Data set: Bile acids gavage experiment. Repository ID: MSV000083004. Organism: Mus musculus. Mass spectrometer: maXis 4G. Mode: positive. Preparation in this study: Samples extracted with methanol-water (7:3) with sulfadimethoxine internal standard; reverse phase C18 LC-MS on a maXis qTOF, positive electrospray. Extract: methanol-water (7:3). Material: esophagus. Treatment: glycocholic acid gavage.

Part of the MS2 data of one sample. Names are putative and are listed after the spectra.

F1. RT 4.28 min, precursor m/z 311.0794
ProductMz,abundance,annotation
92.050,41,C6H6N+
108.045,79,C6H6NO+
110.060,13,C6H8NO+
126.066,10,C5H8N3O+ (C7H7NO3S lost)
141.056,17,
154.061,21,C6H8N3O2+ (C6H7NO2S lost)
155.069,10,C6H9N3O2+•
156.011,30,C6H6NO2S+ (C6H9N3O2 lost)
156.077,100,C6H10N3O2+ (C6H5NO2S lost)
173.059,31,C9H7N3O+•
F2. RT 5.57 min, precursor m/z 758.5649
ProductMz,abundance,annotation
86.099,34,
110.073,17,
129.103,26,
130.065,15,C9H8N+
159.089,35,
160.092,9,
184.074,100,
185.090,10,
211.140,12,
231.096,9,
F3. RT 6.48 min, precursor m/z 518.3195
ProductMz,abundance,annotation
104.109,14,
124.999,10,
146.982,42,C2H5NaO4P+
184.071,100,
185.076,5,
257.246,4,
313.274,30,C19H37O3+
314.277,4,
459.246,11,
518.322,5,precursor
F4. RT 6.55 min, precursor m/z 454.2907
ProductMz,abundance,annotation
95.084,5,
96.088,3,
98.984,7,H4O4P+
109.103,4,
155.010,5,
173.022,5,C3H10O6P+
282.276,35,
283.282,8,
313.273,100,
314.276,21,
F5. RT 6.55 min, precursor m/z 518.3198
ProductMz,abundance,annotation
86.097,9,C5H12N+
104.108,38,C5H14NO+
135.005,9,
146.981,52,C2H5NaO4P+
184.073,100,
313.275,47,C19H37O3+
314.276,9,
337.274,8,
459.251,79,C21H41NaO7P+ (C3H9N lost)
460.245,23,C20H40NNaO7P+ (C4H10 lost)

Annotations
F1 (311.0794): Level 3: C12H14N4O4S | [M+H]+ | Sulfadimethoxine or isomer | COc1cc(NS(=O)(=O)c2ccc(N)cc2)nc(OC)n1 Alternative with the same formula: Sulfadoxine (COc1ncnc(NS(=O)(=O)c2ccc(N)cc2)c1OC). Class: Benzene and substituted derivatives.
F2 (758.5649): Fragments are those of a phosphatidylcholine. Mass fits PC 34:2, C42H80NO8P, as [M+H]+.
F3 (518.3195): Ion formula C24H50NNaO7P+; adduct and structure open. Likely class: Glycerophospholipids.
F4 (454.2907): lysophosphatidylethanolamine; LPE 16:0; C21H44NO7P; [M+H]+. Branching and the place of the chain on the backbone are not determined.
F5 (518.3198): Ion formula C24H50NNaO7P+; adduct and structure open. Likely class: Glycerophospholipids.
